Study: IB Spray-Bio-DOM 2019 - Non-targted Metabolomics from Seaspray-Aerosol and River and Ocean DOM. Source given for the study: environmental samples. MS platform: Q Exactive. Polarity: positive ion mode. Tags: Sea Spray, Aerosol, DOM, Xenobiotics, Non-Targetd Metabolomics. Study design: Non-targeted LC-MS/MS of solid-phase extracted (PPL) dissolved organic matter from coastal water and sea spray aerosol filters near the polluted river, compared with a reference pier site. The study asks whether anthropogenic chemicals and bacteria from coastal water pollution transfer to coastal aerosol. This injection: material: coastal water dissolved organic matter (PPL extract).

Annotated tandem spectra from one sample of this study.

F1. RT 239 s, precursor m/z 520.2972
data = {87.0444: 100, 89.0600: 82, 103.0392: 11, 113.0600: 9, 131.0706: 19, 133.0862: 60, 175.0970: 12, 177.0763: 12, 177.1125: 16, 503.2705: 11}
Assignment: Ion C21H46NO13+, likely [M+NH4]+ of C21H42O13; structure open. (p = 0.97).
Annotated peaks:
  503.2705 C21H43O13+ (loss of NH3)
  177.0763 C7H13O5+
  175.0970 C8H15O4+
  131.0706 C6H11O3+
  113.0600 C6H9O2+
  103.0392 C4H7O3+
  89.0600 C4H9O2+
  87.0444 C4H7O2+

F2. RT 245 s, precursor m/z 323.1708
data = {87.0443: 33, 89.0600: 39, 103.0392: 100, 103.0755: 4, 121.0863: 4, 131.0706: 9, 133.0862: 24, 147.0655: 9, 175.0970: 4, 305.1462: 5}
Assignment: Composition C14H27O8+; not identified further. (p = 1.00).
Possible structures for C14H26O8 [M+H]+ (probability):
  1,4,7,10,13,16,19-heptaoxacyclohenicosan-2-one, O=C1COCCOCCOCCOCCOCCOCCO1: 43%
  not listed: 57%
Annotated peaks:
  147.0655 C6H11O4+ (loss of C8H16O4)
  131.0706 C6H11O3+ (loss of C8H16O5)
  121.0863 C5H13O3+
  103.0755 C5H11O2+
  103.0392 C4H7O3+
  89.0600 C4H9O2+
  87.0443 C4H7O2+

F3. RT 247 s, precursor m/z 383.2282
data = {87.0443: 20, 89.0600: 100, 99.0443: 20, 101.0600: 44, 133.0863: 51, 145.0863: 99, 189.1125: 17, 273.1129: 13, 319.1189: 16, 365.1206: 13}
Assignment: Ion C17H35O9+, likely [M+H]+ of C17H34O9; structure open. (p = 0.96).
Possible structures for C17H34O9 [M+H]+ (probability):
  CCOC(=O)CCOCCOCCOCCOCCOCCOCCO: 20%
  not listed: 80%
Annotated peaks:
  189.1125 C9H17O4+ (loss of C8H18O5)
  145.0863 C7H13O3+
  101.0600 C5H9O2+
  99.0443 C5H7O2+
  89.0600 C4H9O2+
  87.0443 C4H7O2+

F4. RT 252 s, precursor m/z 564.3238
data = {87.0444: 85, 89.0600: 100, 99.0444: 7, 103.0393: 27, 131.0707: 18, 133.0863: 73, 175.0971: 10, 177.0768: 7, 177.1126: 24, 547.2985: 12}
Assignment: Ion C23H50NO14+, likely [M+NH4]+ of C23H46O14; structure open. (p = 0.98).
Annotated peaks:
  547.2985 C23H47O14+ (loss of NH3)
  177.0768 C7H13O5+
  175.0971 C8H15O4+
  131.0707 C6H11O3+
  103.0393 C4H7O3+
  99.0444 C5H7O2+
  89.0600 C4H9O2+
  87.0444 C4H7O2+

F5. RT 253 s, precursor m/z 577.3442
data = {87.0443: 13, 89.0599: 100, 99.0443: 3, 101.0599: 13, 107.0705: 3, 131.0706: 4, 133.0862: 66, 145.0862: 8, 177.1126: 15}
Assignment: Composition C25H53O14+; not identified further. (p = 0.95).
Annotated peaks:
  145.0862 C7H13O3+
  101.0599 C5H9O2+
  89.0599 C4H9O2+
  87.0443 C4H7O2+

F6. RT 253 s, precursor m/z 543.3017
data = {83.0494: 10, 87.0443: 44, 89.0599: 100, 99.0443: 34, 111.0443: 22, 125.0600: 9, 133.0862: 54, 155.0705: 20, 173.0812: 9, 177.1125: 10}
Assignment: Composition C24H47O13+; not identified further. (p = 0.97).
Annotated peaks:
  173.0812 C8H13O4+
  155.0705 C8H11O3+
  125.0600 C7H9O2+
  111.0443 C6H7O2+
  99.0443 C5H7O2+
  89.0599 C4H9O2+
  87.0443 C4H7O2+
  83.0494 C5H7O+

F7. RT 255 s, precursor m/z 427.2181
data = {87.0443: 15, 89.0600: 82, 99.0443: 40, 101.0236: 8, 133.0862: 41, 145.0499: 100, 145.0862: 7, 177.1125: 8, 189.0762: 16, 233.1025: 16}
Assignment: Ion C18H35O11+, likely [M+H]+ of C18H34O11; structure open. (p = 1.00).
Annotated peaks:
  233.1025 C10H17O6+ (loss of C8H18O5)
  189.0762 C8H13O5+
  145.0862 C7H13O3+
  145.0499 C6H9O4+
  101.0236 C4H5O3+
  99.0443 C5H7O2+
  89.0600 C4H9O2+
  87.0443 C4H7O2+

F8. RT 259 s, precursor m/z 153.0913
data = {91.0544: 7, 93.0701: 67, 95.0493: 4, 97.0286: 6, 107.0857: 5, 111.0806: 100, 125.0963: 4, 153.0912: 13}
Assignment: Composition C9H13O2+; not identified further. (p = 1.00).
Annotated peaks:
  153.0912 precursor
  125.0963 C8H13O+ (loss of CO)
  111.0806 C7H11O+ (loss of C2H2O)
  107.0857 C8H11+ (loss of CH2O2)
  97.0286 C5H5O2+ (loss of C4H8)
  95.0493 C6H7O+ (loss of C3H6O)
  93.0701 C7H9+ (loss of C2H4O2)
  91.0544 C7H7+ (loss of C2H6O2)

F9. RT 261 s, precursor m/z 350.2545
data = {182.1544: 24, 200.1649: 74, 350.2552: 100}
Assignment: Ion C17H36NO6+, likely [M+H]+ of C17H35NO6; structure open. (p = 0.98).
Possible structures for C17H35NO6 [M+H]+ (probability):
  O=C(CCCCCCCCO)NCCOCCOCCOCCO: 43%
  not listed: 57%
Annotated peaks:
  350.2552 precursor
  200.1649 C11H22NO2+ (loss of C6H14O4)
  182.1544 C11H20NO+ (loss of C6H16O5)

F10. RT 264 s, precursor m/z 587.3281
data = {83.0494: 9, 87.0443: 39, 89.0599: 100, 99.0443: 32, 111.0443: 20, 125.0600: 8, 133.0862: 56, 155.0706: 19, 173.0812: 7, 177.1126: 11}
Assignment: Composition C26H51O14+; not identified further. (p = 0.97).
Annotated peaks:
  173.0812 C8H13O4+
  155.0706 C8H11O3+
  125.0600 C7H9O2+
  111.0443 C6H7O2+
  99.0443 C5H7O2+
  89.0599 C4H9O2+
  87.0443 C4H7O2+
  83.0494 C5H7O+

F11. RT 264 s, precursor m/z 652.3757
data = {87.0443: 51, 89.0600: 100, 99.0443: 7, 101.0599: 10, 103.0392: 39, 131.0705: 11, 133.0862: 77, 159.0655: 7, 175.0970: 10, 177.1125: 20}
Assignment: Ion C27H58NO16+, likely [M+NH4]+ of C27H54O16; structure open. (p = 0.98).
Annotated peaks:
  175.0970 C8H15O4+
  159.0655 C7H11O4+
  131.0705 C6H11O3+
  103.0392 C4H7O3+
  101.0599 C5H9O2+
  99.0443 C5H7O2+
  89.0600 C4H9O2+
  87.0443 C4H7O2+

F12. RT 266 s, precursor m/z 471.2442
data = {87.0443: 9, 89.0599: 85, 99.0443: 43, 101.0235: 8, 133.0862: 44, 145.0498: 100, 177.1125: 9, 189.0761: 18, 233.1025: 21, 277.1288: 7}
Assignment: Ion C20H39O12+, likely [M+H]+ of C20H38O12; structure open. (p = 1.00).
Possible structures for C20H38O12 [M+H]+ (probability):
  O=C(O)CCC(=O)OCCOCCOCCOCCOCCOCCOCCOCCO (in silico): 9%
  O=C(CCC(=O)OCCOCCOCCOCCO)OCCOCCOCCOCCO: 5%
  not listed: 86%
Annotated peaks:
  277.1288 C12H21O7+ (loss of C8H18O5)
  233.1025 C10H17O6+
  189.0761 C8H13O5+
  145.0498 C6H9O4+
  101.0235 C4H5O3+
  99.0443 C5H7O2+
  89.0599 C4H9O2+
  87.0443 C4H7O2+

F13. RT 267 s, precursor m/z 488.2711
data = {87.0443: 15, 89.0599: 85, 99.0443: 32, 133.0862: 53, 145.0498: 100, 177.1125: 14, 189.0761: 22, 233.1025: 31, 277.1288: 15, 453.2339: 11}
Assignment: Ion C20H42NO12+, likely [M+NH4]+ of C20H38O12; structure open. (p = 1.00).
Possible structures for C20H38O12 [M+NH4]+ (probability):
  O=C(O)CCC(=O)OCCOCCOCCOCCOCCOCCOCCOCCO (in silico): 19%
  not listed: 81%
Annotated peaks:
  453.2339 C20H37O11+ (loss of H2O + NH3)
  233.1025 C10H17O6+
  189.0761 C8H13O5+
  145.0498 C6H9O4+
  99.0443 C5H7O2+
  89.0599 C4H9O2+
  87.0443 C4H7O2+

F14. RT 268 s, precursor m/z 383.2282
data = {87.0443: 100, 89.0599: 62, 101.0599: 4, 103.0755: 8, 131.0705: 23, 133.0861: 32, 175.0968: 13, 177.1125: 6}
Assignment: Ion C17H35O9+, likely [M+H]+ of C17H34O9; structure open. (p = 0.91).
Possible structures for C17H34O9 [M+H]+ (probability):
  COCCOCCOCCOCCOCCOCCOCCC(=O)OC: 13%
  2-methoxy-1,4,7,10,13,16,19,22-octaoxacyclotetracosane, COC1COCCOCCOCCOCCOCCOCCOCCO1: 6%
  not listed: 81%
Annotated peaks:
  175.0968 C8H15O4+
  131.0705 C6H11O3+
  103.0755 C5H11O2+
  89.0599 C4H9O2+
  87.0443 C4H7O2+

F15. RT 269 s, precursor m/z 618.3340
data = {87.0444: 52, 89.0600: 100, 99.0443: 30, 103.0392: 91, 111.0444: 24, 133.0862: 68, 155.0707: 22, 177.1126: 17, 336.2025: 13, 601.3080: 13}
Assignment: Ion C26H52NO15+, likely [M+NH4]+ of C26H48O15; structure open. (p = 0.92).
Annotated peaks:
  601.3080 C26H49O15+ (loss of NH3)
  336.2025 C15H30NO7+
  155.0707 C8H11O3+
  111.0444 C6H7O2+
  103.0392 C4H7O3+
  99.0443 C5H7O2+
  89.0600 C4H9O2+
  87.0444 C4H7O2+

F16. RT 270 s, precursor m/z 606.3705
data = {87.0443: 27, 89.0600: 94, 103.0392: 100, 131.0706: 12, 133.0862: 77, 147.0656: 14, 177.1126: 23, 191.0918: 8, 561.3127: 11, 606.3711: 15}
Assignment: Ion C26H56NO14+, likely [M+NH4]+ of C26H52O14; structure open. (p = 0.99).
Possible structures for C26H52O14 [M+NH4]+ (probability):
  CCOC(=O)COCCOCCOCCOCCOCCOCCOCCOCCOCCOCCOCCO (in silico): 11%
  COC(=O)CCOCCOCCOCCOCCOCCOCCOCCOCCOCCOCCOCCO: 6%
  not listed: 83%
Annotated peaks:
  606.3711 precursor
  561.3127 C24H49O14+ (loss of C2H7N)
  191.0918 C8H15O5+
  147.0656 C6H11O4+
  131.0706 C6H11O3+
  103.0392 C4H7O3+
  89.0600 C4H9O2+
  87.0443 C4H7O2+

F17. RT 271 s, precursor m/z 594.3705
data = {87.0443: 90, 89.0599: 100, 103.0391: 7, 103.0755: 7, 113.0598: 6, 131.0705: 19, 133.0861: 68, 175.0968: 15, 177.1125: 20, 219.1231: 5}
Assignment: Ion C25H56NO14+, likely [M+NH4]+ of C25H52O14; structure open. (p = 0.81).
Annotated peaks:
  219.1231 C10H19O5+
  175.0968 C8H15O4+
  131.0705 C6H11O3+
  113.0598 C6H9O2+
  103.0755 C5H11O2+
  103.0391 C4H7O3+
  89.0599 C4H9O2+
  87.0443 C4H7O2+

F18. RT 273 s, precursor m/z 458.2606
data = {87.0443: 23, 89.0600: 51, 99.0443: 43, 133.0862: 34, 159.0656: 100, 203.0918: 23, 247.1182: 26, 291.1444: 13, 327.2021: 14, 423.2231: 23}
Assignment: Ion C19H40NO11+, likely [M+NH4]+ of C19H36O11; structure open. (p = 0.96).
Possible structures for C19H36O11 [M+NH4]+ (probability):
  O=C(O)CCCC(=O)OCCOCCOCCOCCOCCOCCOCCO (in silico): 19%
  not listed: 81%
Annotated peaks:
  423.2231 C19H35O10+ (loss of H2O + NH3)
  327.2021 C14H31O8+ (loss of C5H9NO3)
  247.1182 C11H19O6+
  203.0918 C9H15O5+
  159.0656 C7H11O4+
  99.0443 C5H7O2+
  89.0600 C4H9O2+
  87.0443 C4H7O2+

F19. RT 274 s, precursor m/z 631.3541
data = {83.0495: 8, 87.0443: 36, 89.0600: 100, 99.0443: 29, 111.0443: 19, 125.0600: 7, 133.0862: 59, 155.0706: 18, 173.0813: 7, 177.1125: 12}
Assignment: Composition C28H55O15+; not identified further. (p = 0.93).
Annotated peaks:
  173.0813 C8H13O4+
  155.0706 C8H11O3+
  125.0600 C7H9O2+
  111.0443 C6H7O2+
  99.0443 C5H7O2+
  89.0600 C4H9O2+
  87.0443 C4H7O2+
  83.0495 C5H7O+

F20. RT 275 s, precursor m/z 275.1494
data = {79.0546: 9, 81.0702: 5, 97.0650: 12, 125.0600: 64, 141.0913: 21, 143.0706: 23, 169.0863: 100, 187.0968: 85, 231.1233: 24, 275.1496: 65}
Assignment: Composition C13H23O6+; not identified further. (p = 0.96).
Annotated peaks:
  275.1496 precursor
  231.1233 C11H19O5+ (loss of C2H4O)
  187.0968 C9H15O4+ (loss of C4H8O2)
  169.0863 C9H13O3+ (loss of C4H10O3)
  143.0706 C7H11O3+ (loss of C6H12O3)
  141.0913 C8H13O2+ (loss of C5H10O4)
  125.0600 C7H9O2+ (loss of C6H14O4)
  97.0650 C6H9O+ (loss of C7H14O5)
  81.0702 C6H9+ (loss of C7H14O6)
  79.0546 C6H7+ (loss of C7H16O6)

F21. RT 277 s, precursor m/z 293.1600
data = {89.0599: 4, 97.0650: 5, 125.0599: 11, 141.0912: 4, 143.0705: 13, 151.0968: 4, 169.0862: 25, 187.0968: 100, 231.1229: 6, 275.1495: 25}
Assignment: Ion C13H25O7+, likely [M+H]+ of C13H24O7; structure open. (p = 0.76).
Possible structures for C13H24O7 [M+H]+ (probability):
  O=C(O)CCCCCC(=O)OCCOCCOCCO (in silico): 11%
  O=C(CCCCCC(=O)OCCOCCO)OCCO (in silico): 4%
  COC(=O)CCCCC(=O)OCCOCCOCCO (in silico): 3%
  not listed: 82%
Annotated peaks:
  275.1495 C13H23O6+ (loss of H2O)
  231.1229 C11H19O5+ (loss of C2H6O2)
  187.0968 C9H15O4+ (loss of C4H10O3)
  143.0705 C7H11O3+ (loss of C6H14O4)
  141.0912 C8H13O2+ (loss of C5H12O5)
  125.0599 C7H9O2+ (loss of C6H16O5)
  97.0650 C6H9O+ (loss of C7H16O6)
  89.0599 C4H9O2+

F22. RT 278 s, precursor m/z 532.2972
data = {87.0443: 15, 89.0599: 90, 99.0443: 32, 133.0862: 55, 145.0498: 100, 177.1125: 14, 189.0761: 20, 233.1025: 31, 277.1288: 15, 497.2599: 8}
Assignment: Ion C22H46NO13+, likely [M+NH4]+ of C22H42O13; structure open. (p = 0.99).
Possible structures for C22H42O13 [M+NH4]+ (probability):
  O=C(O)CCC(=O)OCCOCCOCCOCCOCCOCCOCCOCCOCCO (in silico): 16%
  not listed: 84%
Annotated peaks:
  497.2599 C22H41O12+ (loss of H2O + NH3)
  277.1288 C12H21O7+
  233.1025 C10H17O6+
  189.0761 C8H13O5+
  145.0498 C6H9O4+
  99.0443 C5H7O2+
  89.0599 C4H9O2+
  87.0443 C4H7O2+

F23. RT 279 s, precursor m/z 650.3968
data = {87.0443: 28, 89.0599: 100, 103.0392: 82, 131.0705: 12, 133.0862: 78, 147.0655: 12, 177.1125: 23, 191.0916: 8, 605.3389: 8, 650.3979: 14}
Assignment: Ion C28H60NO15+, likely [M+NH4]+ of C28H56O15; structure open. Likely class: Carboxylic acids and derivatives. (p = 0.98).
Possible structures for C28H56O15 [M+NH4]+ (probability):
  CCOC(=O)COCCOCCOCCOCCOCCOCCOCCOCCOCCOCCOCCOCCO (in silico): 6%
  COC(=O)CCOCCOCCOCCOCCOCCOCCOCCOCCOCCOCCOCCOCCO: 4%
  not listed: 90%
Annotated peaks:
  650.3979 precursor
  605.3389 C26H53O15+ (loss of C2H7N)
  191.0916 C8H15O5+
  147.0655 C6H11O4+
  131.0705 C6H11O3+
  103.0392 C4H7O3+
  89.0599 C4H9O2+
  87.0443 C4H7O2+

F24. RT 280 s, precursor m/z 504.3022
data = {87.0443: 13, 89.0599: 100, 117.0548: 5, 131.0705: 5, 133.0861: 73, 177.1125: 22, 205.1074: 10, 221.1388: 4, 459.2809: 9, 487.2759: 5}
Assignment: Ion C21H46NO12+, likely [M+NH4]+ of C21H42O12; structure open. (p = 0.98).
Possible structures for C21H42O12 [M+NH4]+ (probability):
  O=C(O)CCOCCOCCOCCOCCOCCOCCOCCOCCOCCO: 15%
  COC(=O)COCCOCCOCCOCCOCCOCCOCCOCCOCCO: 7%
  not listed: 78%
Annotated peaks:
  487.2759 C21H43O12+ (loss of NH3)
  459.2809 C20H43O11+ (loss of CH3NO)
  205.1074 C9H17O5+
  131.0705 C6H11O3+
  117.0548 C5H9O3+
  89.0599 C4H9O2+
  87.0443 C4H7O2+

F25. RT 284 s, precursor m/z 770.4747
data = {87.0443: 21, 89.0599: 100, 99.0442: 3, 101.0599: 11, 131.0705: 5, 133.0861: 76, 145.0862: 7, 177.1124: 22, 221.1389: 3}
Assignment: Ion C33H72NO18+, likely [M+NH4]+ of C33H68O18; structure open. (p = 0.90).
Possible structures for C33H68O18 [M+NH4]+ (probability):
  OCCOCCOCCOCCOCCOCC(COCCOCCOCCOCCOCCO)OCCOCCOCCOCCOCCO: 13%
  not listed: 87%
Annotated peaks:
  145.0862 C7H13O3+
  131.0705 C6H11O3+
  101.0599 C5H9O2+
  89.0599 C4H9O2+
  87.0443 C4H7O2+

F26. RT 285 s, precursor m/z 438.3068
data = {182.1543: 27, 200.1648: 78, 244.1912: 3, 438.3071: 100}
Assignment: Composition C21H44NO8+; not identified further. (p = 0.91).
Annotated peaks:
  438.3071 precursor
  200.1648 C11H22NO2+
  182.1543 C11H20NO+

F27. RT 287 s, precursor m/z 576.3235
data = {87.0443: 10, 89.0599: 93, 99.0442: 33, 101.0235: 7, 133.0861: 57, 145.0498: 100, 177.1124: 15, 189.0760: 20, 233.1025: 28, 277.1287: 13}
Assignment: Ion C24H50NO14+, likely [M+NH4]+ of C24H46O14; structure open. (p = 0.99).
Possible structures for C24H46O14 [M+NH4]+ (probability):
  O=C(O)CCC(=O)OCCOCCOCCOCCOCCOCCOCCOCCOCCOCCO (in silico): 16%
  not listed: 84%
Annotated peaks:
  277.1287 C12H21O7+
  233.1025 C10H17O6+
  189.0760 C8H13O5+
  145.0498 C6H9O4+
  101.0235 C4H5O3+
  99.0442 C5H7O2+
  89.0599 C4H9O2+
  87.0443 C4H7O2+

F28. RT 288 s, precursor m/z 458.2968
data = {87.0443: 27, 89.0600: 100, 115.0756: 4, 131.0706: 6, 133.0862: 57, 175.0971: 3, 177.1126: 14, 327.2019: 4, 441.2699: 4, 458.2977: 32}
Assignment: Ion C20H44NO10+, likely [M+NH4]+ of C20H40O10; structure open. (p = 0.92).
Possible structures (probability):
  1,4,7,10,13,16,19,22,25,28-decaoxacyclotriacontane, C1COCCOCCOCCOCCOCCOCCOCCOCCOCCO1 as [M+NH4]+: 15%
  NCCOCCOCCOCCOCCOCCOCCOCCOCCOCCO as [M+H]+: 11%
  C=COCCOCCOCCOCCOCCOCCOCCOCCOCCO as [M+NH4]+ (in silico): 8%
  not listed: 66%
Annotated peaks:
  458.2977 precursor
  131.0706 C6H11O3+
  115.0756 C6H11O2+
  89.0600 C4H9O2+
  87.0443 C4H7O2+

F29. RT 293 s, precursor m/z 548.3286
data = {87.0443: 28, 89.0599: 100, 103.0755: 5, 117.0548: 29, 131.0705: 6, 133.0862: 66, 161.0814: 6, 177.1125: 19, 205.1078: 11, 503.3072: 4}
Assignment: Ion C23H50NO13+, likely [M+NH4]+ of C23H46O13; structure open. Likely class: Carboxylic acids and derivatives. (p = 0.98).
Possible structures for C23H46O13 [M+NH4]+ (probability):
  O=C(O)CCOCCOCCOCCOCCOCCOCCOCCOCCOCCOCCO: 20%
  COC(=O)COCCOCCOCCOCCOCCOCCOCCOCCOCCOCCO: 12%
  O=COCCOCCOCCOCCOCCOCCOCCOCCOCCOCCOCCO (in silico): 11%
  not listed: 57%
Annotated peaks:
  503.3072 C22H47O12+ (loss of CH3NO)
  205.1078 C9H17O5+
  161.0814 C7H13O4+
  131.0705 C6H11O3+
  117.0548 C5H9O3+
  103.0755 C5H11O2+
  89.0599 C4H9O2+
  87.0443 C4H7O2+

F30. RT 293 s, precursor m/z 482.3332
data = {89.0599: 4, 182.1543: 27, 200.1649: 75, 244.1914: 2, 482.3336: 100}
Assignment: Composition C23H48NO9+; not identified further. (p = 0.91).
Annotated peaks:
  482.3336 precursor
  200.1649 C11H22NO2+
  182.1543 C11H20NO+
  89.0599 C4H9O2+
